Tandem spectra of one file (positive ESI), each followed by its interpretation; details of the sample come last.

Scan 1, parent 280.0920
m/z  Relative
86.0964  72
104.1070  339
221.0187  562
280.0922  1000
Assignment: C8H20NO6P, seen as [M+Na]+; assigned to Glycero-3-phosphocholine, C[N+](C)(C)CCOP(=O)([O-])OCC(O)CO.
Structure candidates for C8H20NO6P [M+Na]+, most likely first: Glycero-3-phosphocholine, C[N+](C)(C)CCOP(=O)([O-])OCC(O)CO (0.98) | none of these (0.02)
Assigned peaks: 86.0964 = C5H12N+ (C3H8NaO6P lost) | 104.1070 = C5H14NO+ choline | 221.0187 = C5H11NaO6P+ from *CCOP(=O)([O-])OCC(O)CO | 280.0922 = C8H20NNaO6P+ (precursor)

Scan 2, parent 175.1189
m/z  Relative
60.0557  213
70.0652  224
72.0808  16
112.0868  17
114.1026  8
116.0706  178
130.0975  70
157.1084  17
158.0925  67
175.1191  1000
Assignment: Putatively Arginine (C6H14N4O2, [M+H]+): N=C(N)NCCCC(N)C(=O)O. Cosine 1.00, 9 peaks.
Assigned peaks: 70.0652 = C4H8N+ (C2H7N3O2 lost) | 72.0808 = C4H10N+ (C2H5N3O2 lost) | 112.0868 = C5H10N3+ (CH5NO2 lost) | 114.1026 = C5H12N3+ (CH3NO2 lost) | 116.0706 = C5H10NO2+ from *CCCC(N)C(=O)O | 130.0975 = C5H12N3O+ (CH3NO lost) | 157.1084 = C6H13N4O+ (H2O lost) | 158.0925 = C6H12N3O2+ (NH3 lost) | 175.1191 = C6H15N4O2+ (precursor)

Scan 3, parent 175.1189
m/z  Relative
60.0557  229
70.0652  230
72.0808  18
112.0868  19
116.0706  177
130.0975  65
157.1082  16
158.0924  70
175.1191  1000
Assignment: [M+H]+ of Arginine (C6H14N4O2); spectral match. N=C(N)NCCCC(N)C(=O)O. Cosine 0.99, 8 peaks.
Assigned peaks: 70.0652 = C4H8N+ (C2H7N3O2 lost) | 72.0808 = C4H10N+ (C2H5N3O2 lost) | 112.0868 = C5H10N3+ (CH5NO2 lost) | 116.0706 = C5H10NO2+ from *CCCC(N)C(=O)O | 130.0975 = C5H12N3O+ (CH3NO lost) | 157.1082 = C6H13N4O+ (H2O lost) | 158.0924 = C6H12N3O2+ (NH3 lost) | 175.1191 = C6H15N4O2+ (precursor)

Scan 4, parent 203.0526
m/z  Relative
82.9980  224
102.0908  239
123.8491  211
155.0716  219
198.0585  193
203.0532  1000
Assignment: No annotation.

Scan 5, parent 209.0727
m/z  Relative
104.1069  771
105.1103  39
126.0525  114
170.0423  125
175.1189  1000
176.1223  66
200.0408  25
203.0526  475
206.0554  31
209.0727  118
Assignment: Unassigned.

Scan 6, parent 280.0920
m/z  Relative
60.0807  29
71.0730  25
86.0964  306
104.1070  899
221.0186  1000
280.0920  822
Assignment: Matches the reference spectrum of Glycero-3-phosphocholine. Formula C8H20NO6P, ion [M+Na]+, structure C[N+](C)(C)CCOP(=O)([O-])OCC(O)CO. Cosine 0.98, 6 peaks.
Assigned peaks: 60.0807 = C3H10N+ protonated trimethylamine | 86.0964 = C5H12N+ (C3H8NaO6P lost) | 104.1070 = C5H14NO+ choline | 221.0186 = C5H11NaO6P+ from *CCOP(=O)([O-])OCC(O)CO | 280.0920 = C8H20NNaO6P+ (precursor)

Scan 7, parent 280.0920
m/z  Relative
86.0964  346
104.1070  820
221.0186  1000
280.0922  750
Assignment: C8H20NO6P, seen as [M+Na]+; assigned to Glycero-3-phosphocholine, C[N+](C)(C)CCOP(=O)([O-])OCC(O)CO.
Structure candidates for C8H20NO6P [M+Na]+, most likely first: Glycero-3-phosphocholine, C[N+](C)(C)CCOP(=O)([O-])OCC(O)CO (0.98) | none of these (0.02)
Assigned peaks: 86.0964 = C5H12N+ (C3H8NaO6P lost) | 104.1070 = C5H14NO+ choline | 221.0186 = C5H11NaO6P+ from *CCOP(=O)([O-])OCC(O)CO | 280.0922 = C8H20NNaO6P+ (precursor)

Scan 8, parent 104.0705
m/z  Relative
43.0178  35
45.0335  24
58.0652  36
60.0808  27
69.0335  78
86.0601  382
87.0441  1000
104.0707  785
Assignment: Ion formula C4H10NO2+; adduct and structure open.
Assigned peaks: 69.0335 = C4H5O+ (H2O + NH3 lost) | 86.0601 = C4H8NO+ (H2O lost) | 87.0441 = C4H7O2+ (NH3 lost) | 104.0707 = C4H10NO2+ (precursor)
